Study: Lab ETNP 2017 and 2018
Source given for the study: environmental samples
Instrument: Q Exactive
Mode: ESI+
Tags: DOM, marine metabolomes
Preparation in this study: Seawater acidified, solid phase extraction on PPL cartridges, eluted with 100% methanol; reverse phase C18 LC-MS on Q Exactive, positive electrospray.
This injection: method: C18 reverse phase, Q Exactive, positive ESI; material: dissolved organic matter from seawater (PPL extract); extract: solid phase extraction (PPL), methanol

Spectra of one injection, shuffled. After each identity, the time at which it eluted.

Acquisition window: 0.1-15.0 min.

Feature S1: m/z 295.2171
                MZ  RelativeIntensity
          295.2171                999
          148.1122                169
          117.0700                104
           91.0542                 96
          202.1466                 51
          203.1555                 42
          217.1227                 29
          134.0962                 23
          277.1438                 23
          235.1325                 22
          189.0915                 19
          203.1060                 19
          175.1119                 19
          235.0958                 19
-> Ion formula C20H27N2+; adduct and structure open. Estimated probability 0.99. Observed at 6.82 min.
Annotated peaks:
m/z 295.2171 precursor
m/z 202.1466 C13H18N2+•
m/z 148.1122 C10H14N+
m/z 134.0962 C9H12N+
m/z 117.0700 C9H9+
m/z 91.0542 C7H7+

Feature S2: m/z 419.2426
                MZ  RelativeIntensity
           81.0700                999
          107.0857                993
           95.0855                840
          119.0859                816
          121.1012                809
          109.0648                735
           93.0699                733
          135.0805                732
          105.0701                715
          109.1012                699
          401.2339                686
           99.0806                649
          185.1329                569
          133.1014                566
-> Ion formula C24H35O6+; adduct and structure open. Estimated probability 0.92. Observed at 9.68 min.
Annotated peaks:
m/z 185.1329 C14H17+
m/z 135.0805 C9H11O+
m/z 133.1014 C10H13+
m/z 121.1012 C9H13+
m/z 119.0859 C9H11+
m/z 109.1012 C8H13+
m/z 109.0648 C7H9O+
m/z 107.0857 C8H11+
m/z 105.0701 C8H9+
m/z 99.0806 C6H11O+
m/z 95.0855 C7H11+
m/z 93.0699 C7H9+
m/z 81.0700 C6H9+

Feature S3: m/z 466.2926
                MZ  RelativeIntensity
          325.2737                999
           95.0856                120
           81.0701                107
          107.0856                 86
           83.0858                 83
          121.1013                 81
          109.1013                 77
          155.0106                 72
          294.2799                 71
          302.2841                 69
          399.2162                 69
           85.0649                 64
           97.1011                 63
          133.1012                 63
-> Level 3: LPE 17:1 | C22H44NO7P | [M+H]+. Observed at 10.14 min.
Annotated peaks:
m/z 325.2737 C20H37O3+
m/z 302.2841 C21H36N+
m/z 294.2799 C19H36NO+
m/z 155.0106 C3H8O5P+
m/z 133.1012 C10H13+
m/z 121.1013 C9H13+
m/z 109.1013 C8H13+
m/z 107.0856 C8H11+
m/z 97.1011 C7H13+
m/z 95.0856 C7H11+
m/z 85.0649 C5H9O+
m/z 83.0858 C6H11+
m/z 81.0701 C6H9+

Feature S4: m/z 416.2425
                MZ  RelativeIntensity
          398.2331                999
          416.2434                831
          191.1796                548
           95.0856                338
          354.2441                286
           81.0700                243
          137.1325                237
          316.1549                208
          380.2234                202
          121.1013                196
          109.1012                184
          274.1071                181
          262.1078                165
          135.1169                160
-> Ion formula C24H34NO5+; adduct and structure open. Estimated probability 0.99. Observed at 10.31 min.
Annotated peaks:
m/z 416.2434 precursor
m/z 398.2331 C24H32NO4+
m/z 380.2234 C24H30NO3+
m/z 316.1549 C18H22NO4+
m/z 274.1071 C15H16NO4+
m/z 262.1078 C14H16NO4+
m/z 191.1796 C14H23+
m/z 137.1325 C10H17+
m/z 135.1169 C10H15+
m/z 121.1013 C9H13+
m/z 109.1012 C8H13+
m/z 95.0856 C7H11+
m/z 81.0700 C6H9+

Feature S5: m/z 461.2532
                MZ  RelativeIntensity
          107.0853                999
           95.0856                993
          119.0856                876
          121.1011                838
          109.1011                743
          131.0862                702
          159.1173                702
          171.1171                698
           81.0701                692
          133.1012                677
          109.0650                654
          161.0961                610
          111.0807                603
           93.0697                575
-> Ion formula C26H37O7+; adduct and structure open. Estimated probability 1.00. Observed at 9.90 min.
Annotated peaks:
m/z 171.1171 C13H15+
m/z 161.0961 C11H13O+
m/z 159.1173 C12H15+
m/z 133.1012 C10H13+
m/z 131.0862 C10H11+
m/z 121.1011 C9H13+
m/z 119.0856 C9H11+
m/z 111.0807 C7H11O+
m/z 109.1011 C8H13+
m/z 109.0650 C7H9O+
m/z 107.0853 C8H11+
m/z 95.0856 C7H11+
m/z 93.0697 C7H9+
m/z 81.0701 C6H9+

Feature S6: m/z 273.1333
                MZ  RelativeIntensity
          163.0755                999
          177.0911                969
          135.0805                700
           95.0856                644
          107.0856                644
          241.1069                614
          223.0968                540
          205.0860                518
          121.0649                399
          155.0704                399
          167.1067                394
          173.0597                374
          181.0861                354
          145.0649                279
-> Likely formula C13H20O6 ([M+H]+, ion C13H21O6+). Estimated probability 0.98. Observed at 7.16 min.
Annotated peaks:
m/z 241.1069 C12H17O5+
m/z 223.0968 C12H15O4+
m/z 205.0860 C12H13O3+
m/z 181.0861 C10H13O3+
m/z 177.0911 C11H13O2+
m/z 173.0597 C11H9O2+
m/z 167.1067 C10H15O2+
m/z 163.0755 C10H11O2+
m/z 155.0704 C8H11O3+
m/z 145.0649 C10H9O+
m/z 135.0805 C9H11O+
m/z 121.0649 C8H9O+
m/z 107.0856 C8H11+
m/z 95.0856 C7H11+

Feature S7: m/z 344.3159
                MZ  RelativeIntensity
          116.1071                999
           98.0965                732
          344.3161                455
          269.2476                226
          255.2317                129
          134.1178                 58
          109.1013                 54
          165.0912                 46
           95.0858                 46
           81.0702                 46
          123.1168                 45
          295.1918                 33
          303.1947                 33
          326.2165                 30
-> Likely formula C20H41NO3 ([M+H]+, ion C20H42NO3+). Class: Fatty Acyls. Estimated probability 0.96. Observed at 10.25 min.
Annotated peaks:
m/z 344.3161 precursor
m/z 269.2476 C17H33O2+
m/z 255.2317 C16H31O2+
m/z 134.1178 C6H16NO2+
m/z 123.1168 C9H15+
m/z 116.1071 C6H14NO+
m/z 109.1013 C8H13+
m/z 98.0965 C6H12N+
m/z 95.0858 C7H11+
m/z 81.0702 C6H9+
Ranked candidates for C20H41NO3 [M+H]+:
N,N-bis(2-hydroxypropyl)tetradecanamide, CCCCCCCCCCCCCC(=O)N(CC(C)O)CC(C)O, p=26%
other, p=74%

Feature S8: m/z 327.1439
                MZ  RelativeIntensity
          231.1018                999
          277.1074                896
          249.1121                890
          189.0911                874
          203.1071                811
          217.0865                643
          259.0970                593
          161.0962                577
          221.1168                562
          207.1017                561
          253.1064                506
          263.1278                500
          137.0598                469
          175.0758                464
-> Likely formula C16H22O7 ([M+H]+, ion C16H23O7+). Estimated probability 0.91. Observed at 5.85 min.
Annotated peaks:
m/z 277.1074 C15H17O5+
m/z 263.1278 C15H19O4+
m/z 259.0970 C15H15O4+
m/z 253.1064 C13H17O5+
m/z 249.1121 C14H17O4+
m/z 231.1018 C14H15O3+
m/z 221.1168 C13H17O3+
m/z 217.0865 C13H13O3+
m/z 207.1017 C12H15O3+
m/z 203.1071 C13H15O2+
m/z 189.0911 C12H13O2+
m/z 175.0758 C11H11O2+
m/z 161.0962 C11H13O+
m/z 137.0598 C8H9O2+

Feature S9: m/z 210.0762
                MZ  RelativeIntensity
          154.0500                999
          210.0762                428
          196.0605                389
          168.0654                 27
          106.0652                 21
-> Ion formula C10H12NO4+; adduct and structure open. Estimated probability 1.00. Observed at 5.72 min.
Annotated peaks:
m/z 210.0762 precursor
m/z 196.0605 C9H10NO4+
m/z 154.0500 C7H8NO3+

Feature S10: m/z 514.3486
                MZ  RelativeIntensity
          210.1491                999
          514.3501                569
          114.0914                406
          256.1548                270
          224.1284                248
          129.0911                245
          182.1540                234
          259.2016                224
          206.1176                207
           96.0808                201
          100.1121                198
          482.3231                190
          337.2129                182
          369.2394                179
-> Likely formula C26H47N3O7 ([M+H]+, ion C26H48N3O7+). Class: Fatty Acyls. Estimated probability 1.00. Observed at 6.64 min.
Annotated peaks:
m/z 514.3501 precursor
m/z 482.3231 C25H44N3O6+
m/z 369.2394 C19H33N2O5+
m/z 337.2129 C18H29N2O4+
m/z 259.2016 C13H27N2O3+
m/z 256.1548 C13H22NO4+
m/z 224.1284 C12H18NO3+
m/z 210.1491 C12H20NO2+
m/z 206.1176 C12H16NO2+
m/z 182.1540 C11H20NO+
m/z 129.0911 C7H13O2+
m/z 114.0914 C6H12NO+
m/z 100.1121 C6H14N+
m/z 96.0808 C6H10N+
Ranked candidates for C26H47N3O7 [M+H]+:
COC(=O)CCCCCNC(=O)CCCCCNC(=O)CCCCCNC(=O)CCCCC(=O)OC, p=46%
other, p=54%

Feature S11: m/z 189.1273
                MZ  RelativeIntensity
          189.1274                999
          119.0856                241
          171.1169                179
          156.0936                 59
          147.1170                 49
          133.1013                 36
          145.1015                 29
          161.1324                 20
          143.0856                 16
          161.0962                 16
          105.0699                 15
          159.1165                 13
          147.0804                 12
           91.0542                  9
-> Likely formula C13H16O ([M+H]+, ion C13H17O+). Estimated probability 0.96. Observed at 10.22 min.
Annotated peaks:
m/z 189.1274 precursor
m/z 171.1169 C13H15+
m/z 161.1324 C12H17+
m/z 161.0962 C11H13O+
m/z 159.1165 C12H15+
m/z 156.0936 C12H12+•
m/z 147.1170 C11H15+
m/z 147.0804 C10H11O+
m/z 145.1015 C11H13+
m/z 143.0856 C11H11+
m/z 133.1013 C10H13+
m/z 119.0856 C9H11+
m/z 105.0699 C8H9+

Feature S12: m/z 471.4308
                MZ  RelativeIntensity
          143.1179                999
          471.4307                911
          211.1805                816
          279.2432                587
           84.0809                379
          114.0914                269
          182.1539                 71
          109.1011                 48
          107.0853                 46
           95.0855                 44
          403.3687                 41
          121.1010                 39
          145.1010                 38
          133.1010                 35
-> Likely formula C31H54N2O ([M+H]+, ion C31H55N2O+). Class: Prenol lipids. Estimated probability 0.94. Observed at 10.19 min.
Annotated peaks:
m/z 471.4307 precursor
m/z 403.3687 C26H47N2O+
m/z 279.2432 C17H31N2O+
m/z 211.1805 C12H23N2O+
m/z 182.1539 C11H20NO+
m/z 143.1179 C7H15N2O+
m/z 114.0914 C6H12NO+
m/z 109.1011 C8H13+
m/z 107.0853 C8H11+
m/z 95.0855 C7H11+
m/z 84.0809 C5H10N+

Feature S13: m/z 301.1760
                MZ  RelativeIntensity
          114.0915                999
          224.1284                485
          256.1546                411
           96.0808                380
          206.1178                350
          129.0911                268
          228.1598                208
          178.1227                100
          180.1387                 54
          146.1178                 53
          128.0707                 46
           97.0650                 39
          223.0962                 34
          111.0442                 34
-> Ion formula C14H25N2O5+; adduct and structure open. Class: Fatty Acyls. Estimated probability 0.96. Observed at 5.04 min.
Annotated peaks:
m/z 256.1546 C13H22NO4+
m/z 228.1598 C12H22NO3+
m/z 224.1284 C12H18NO3+
m/z 206.1178 C12H16NO2+
m/z 180.1387 C11H18NO+
m/z 178.1227 C11H16NO+
m/z 146.1178 C7H16NO2+
m/z 129.0911 C7H13O2+
m/z 128.0707 C6H10NO2+
m/z 114.0915 C6H12NO+
m/z 96.0808 C6H10N+

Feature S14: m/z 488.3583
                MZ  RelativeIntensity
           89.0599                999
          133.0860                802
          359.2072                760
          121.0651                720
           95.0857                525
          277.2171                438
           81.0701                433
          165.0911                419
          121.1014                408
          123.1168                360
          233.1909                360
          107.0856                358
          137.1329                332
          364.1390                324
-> Ion formula C26H50NO7+; adduct and structure open. Class: Benzene and substituted derivatives. Estimated probability 1.00. Observed at 10.47 min.
Annotated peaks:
m/z 359.2072 C18H31O7+
m/z 233.1909 C16H25O+
m/z 165.0911 C10H13O2+
m/z 137.1329 C10H17+
m/z 123.1168 C9H15+
m/z 121.1014 C9H13+
m/z 121.0651 C8H9O+
m/z 107.0856 C8H11+
m/z 95.0857 C7H11+
m/z 81.0701 C6H9+

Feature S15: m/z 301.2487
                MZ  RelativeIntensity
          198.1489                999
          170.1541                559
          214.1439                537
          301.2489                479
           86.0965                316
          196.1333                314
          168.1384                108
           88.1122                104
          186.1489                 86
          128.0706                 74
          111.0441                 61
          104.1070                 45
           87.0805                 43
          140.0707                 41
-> Likely formula C16H32N2O3 ([M+H]+, ion C16H33N2O3+). Class: Fatty Acyls. Estimated probability 0.99. Observed at 5.62 min.
Annotated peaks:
m/z 301.2489 precursor
m/z 214.1439 C11H20NO3+
m/z 198.1489 C11H20NO2+
m/z 186.1489 C10H20NO2+
m/z 170.1541 C10H20NO+
m/z 168.1384 C10H18NO+
m/z 140.0707 C7H10NO2+
m/z 128.0706 C6H10NO2+
m/z 111.0441 C6H7O2+
m/z 104.1070 C5H14NO+
m/z 88.1122 C5H14N+
m/z 87.0805 C5H11O+
m/z 86.0965 C5H12N+
Ranked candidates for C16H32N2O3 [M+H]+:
CCCCCNC(=O)CCCCC(=O)NCCCCCO (in silico), p=18%
other, p=82%

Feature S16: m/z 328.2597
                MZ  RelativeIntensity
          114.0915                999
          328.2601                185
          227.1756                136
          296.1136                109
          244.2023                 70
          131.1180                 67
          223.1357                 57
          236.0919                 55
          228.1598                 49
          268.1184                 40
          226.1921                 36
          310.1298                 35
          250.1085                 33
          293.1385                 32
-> Likely formula C17H33N3O3 ([M+H]+, ion C17H34N3O3+). Class: Fatty Acyls. Estimated probability 0.91. Observed at 4.85 min.
Annotated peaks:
m/z 328.2601 precursor
m/z 244.2023 C12H26N3O2+
m/z 228.1598 C12H22NO3+
m/z 227.1756 C12H23N2O2+
m/z 131.1180 C6H15N2O+
m/z 114.0915 C6H12NO+

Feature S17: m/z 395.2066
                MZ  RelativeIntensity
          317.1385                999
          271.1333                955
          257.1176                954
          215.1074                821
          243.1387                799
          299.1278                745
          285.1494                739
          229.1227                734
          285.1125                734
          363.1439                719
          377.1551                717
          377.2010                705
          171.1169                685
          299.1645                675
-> Ion formula C21H31O7+; adduct and structure open. Estimated probability 0.98. Observed at 7.18 min.
Annotated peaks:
m/z 317.1385 C18H21O5+
m/z 299.1645 C19H23O3+
m/z 299.1278 C18H19O4+
m/z 285.1494 C18H21O3+
m/z 243.1387 C16H19O2+
m/z 229.1227 C15H17O2+
m/z 215.1074 C14H15O2+
m/z 171.1169 C13H15+

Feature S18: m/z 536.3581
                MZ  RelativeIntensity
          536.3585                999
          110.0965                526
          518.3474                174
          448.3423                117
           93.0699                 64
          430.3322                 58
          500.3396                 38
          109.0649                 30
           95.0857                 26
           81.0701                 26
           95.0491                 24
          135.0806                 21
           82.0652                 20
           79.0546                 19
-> Ion formula C30H50NO7+; adduct and structure open. Estimated probability 0.99. Observed at 7.49 min.
Annotated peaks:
m/z 536.3585 precursor
m/z 518.3474 C30H48NO6+
m/z 448.3423 C27H46NO4+
m/z 430.3322 C27H44NO3+
m/z 110.0965 C7H12N+
m/z 109.0649 C7H9O+
m/z 95.0857 C7H11+
m/z 95.0491 C6H7O+
m/z 93.0699 C7H9+
m/z 81.0701 C6H9+

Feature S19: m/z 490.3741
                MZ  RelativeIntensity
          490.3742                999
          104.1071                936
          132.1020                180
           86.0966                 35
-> Ion formula C26H52NO7+; adduct and structure open. Estimated probability 0.99. Observed at 10.49 min.
Annotated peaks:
m/z 490.3742 precursor
m/z 132.1020 C6H14NO2+
m/z 104.1071 C5H14NO+

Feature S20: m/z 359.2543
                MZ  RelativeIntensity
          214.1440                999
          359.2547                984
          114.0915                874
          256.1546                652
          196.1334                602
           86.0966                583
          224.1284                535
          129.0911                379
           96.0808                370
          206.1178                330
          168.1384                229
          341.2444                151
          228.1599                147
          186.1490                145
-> Likely formula C18H34N2O5 ([M+H]+, ion C18H35N2O5+). Class: Fatty Acyls. Estimated probability 0.98. Observed at 5.02 min.
Annotated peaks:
m/z 359.2547 precursor
m/z 341.2444 C18H33N2O4+
m/z 256.1546 C13H22NO4+
m/z 228.1599 C12H22NO3+
m/z 214.1440 C11H20NO3+
m/z 196.1334 C11H18NO2+
m/z 186.1490 C10H20NO2+
m/z 168.1384 C10H18NO+
m/z 129.0911 C7H13O2+
m/z 114.0915 C6H12NO+
m/z 96.0808 C6H10N+
m/z 86.0966 C5H12N+

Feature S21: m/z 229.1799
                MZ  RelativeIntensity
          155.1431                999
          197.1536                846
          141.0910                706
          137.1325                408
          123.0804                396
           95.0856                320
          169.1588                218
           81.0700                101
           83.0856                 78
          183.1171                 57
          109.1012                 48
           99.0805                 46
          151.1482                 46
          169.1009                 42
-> Likely formula C13H24O3 ([M+H]+, ion C13H25O3+). Estimated probability 0.99. Observed at 9.60 min.
Annotated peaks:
m/z 197.1536 C12H21O2+
m/z 169.1588 C11H21O+
m/z 155.1431 C10H19O+
m/z 151.1482 C11H19+
m/z 141.0910 C8H13O2+
m/z 137.1325 C10H17+
m/z 123.0804 C8H11O+
m/z 109.1012 C8H13+
m/z 99.0805 C6H11O+
m/z 95.0856 C7H11+
m/z 83.0856 C6H11+
m/z 81.0700 C6H9+

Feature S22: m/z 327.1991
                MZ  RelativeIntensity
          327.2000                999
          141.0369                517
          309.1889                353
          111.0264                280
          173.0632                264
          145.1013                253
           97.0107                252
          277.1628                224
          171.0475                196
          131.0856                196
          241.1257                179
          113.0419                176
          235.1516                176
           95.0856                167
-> Ion formula C18H31O3S+; adduct and structure open. Estimated probability 0.95. Observed at 5.38 min.
Annotated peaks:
m/z 327.2000 precursor
m/z 309.1889 C18H29O2S+
m/z 277.1628 C17H25OS+
m/z 241.1257 C13H21O2S+
m/z 235.1516 C15H23S+
m/z 173.0632 C8H13O2S+
m/z 171.0475 C8H11O2S+
m/z 145.1013 C11H13+
m/z 141.0369 C7H9OS+
m/z 131.0856 C10H11+
m/z 113.0419 C6H9S+
m/z 111.0264 C6H7S+
m/z 97.0107 C5H5S+
m/z 95.0856 C7H11+

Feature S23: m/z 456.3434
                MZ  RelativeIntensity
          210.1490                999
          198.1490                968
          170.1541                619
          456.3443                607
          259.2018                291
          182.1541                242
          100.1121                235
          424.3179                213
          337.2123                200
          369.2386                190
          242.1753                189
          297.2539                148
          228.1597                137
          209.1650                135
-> Likely formula C24H45N3O5 ([M+H]+, ion C24H46N3O5+). Estimated probability 0.98. Observed at 7.27 min.
Annotated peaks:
m/z 456.3443 precursor
m/z 424.3179 C23H42N3O4+
m/z 369.2386 C19H33N2O5+
m/z 297.2539 C17H33N2O2+
m/z 259.2018 C13H27N2O3+
m/z 242.1753 C13H24NO3+
m/z 228.1597 C12H22NO3+
m/z 210.1490 C12H20NO2+
m/z 209.1650 C12H21N2O+
m/z 198.1490 C11H20NO2+
m/z 182.1541 C11H20NO+
m/z 170.1541 C10H20NO+
m/z 100.1121 C6H14N+

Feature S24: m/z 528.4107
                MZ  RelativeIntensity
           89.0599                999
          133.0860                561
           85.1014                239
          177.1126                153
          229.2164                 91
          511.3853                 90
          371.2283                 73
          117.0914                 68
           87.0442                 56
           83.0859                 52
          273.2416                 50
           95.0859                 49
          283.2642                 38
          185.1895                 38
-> Likely formula C26H54O9 ([M+NH4]+, ion C26H58NO9+). Class: Organooxygen compounds. Estimated probability 0.99. Observed at 10.35 min.
Annotated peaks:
m/z 511.3853 C26H55O9+
m/z 371.2283 C16H35O9+
m/z 229.2164 C14H29O2+
m/z 177.1126 C8H17O4+
m/z 133.0860 C6H13O3+
m/z 117.0914 C6H13O2+
m/z 95.0859 C7H11+
m/z 89.0599 C4H9O2+
m/z 87.0442 C4H7O2+
m/z 85.1014 C6H13+
m/z 83.0859 C6H11+
Ranked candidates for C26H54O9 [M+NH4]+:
CCCCCCCCCCOCCOCCOCCOCCOCCOCCOCCOCCO, p=46%
CC(C)CCCCCCCOCCOCCOCCOCCOCCOCCOCCOCCO, p=5%
other, p=49%

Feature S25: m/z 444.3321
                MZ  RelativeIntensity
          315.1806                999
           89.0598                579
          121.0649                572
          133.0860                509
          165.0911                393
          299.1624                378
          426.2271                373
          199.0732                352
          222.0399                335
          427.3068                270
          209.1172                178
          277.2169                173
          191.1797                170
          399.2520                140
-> Likely formula C24H42O6 ([M+NH4]+, ion C24H46NO6+). Estimated probability 0.91. Observed at 10.46 min.
Annotated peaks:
m/z 427.3068 C24H43O6+
m/z 315.1806 C16H27O6+
m/z 209.1172 C12H17O3+
m/z 191.1797 C14H23+
m/z 165.0911 C10H13O2+
m/z 121.0649 C8H9O+
Ranked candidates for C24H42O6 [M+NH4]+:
CC(C)(C)CC(C)(C)c1ccc(OCCOCCOCCOCCOCCO)cc1, p=55%
other, p=45%
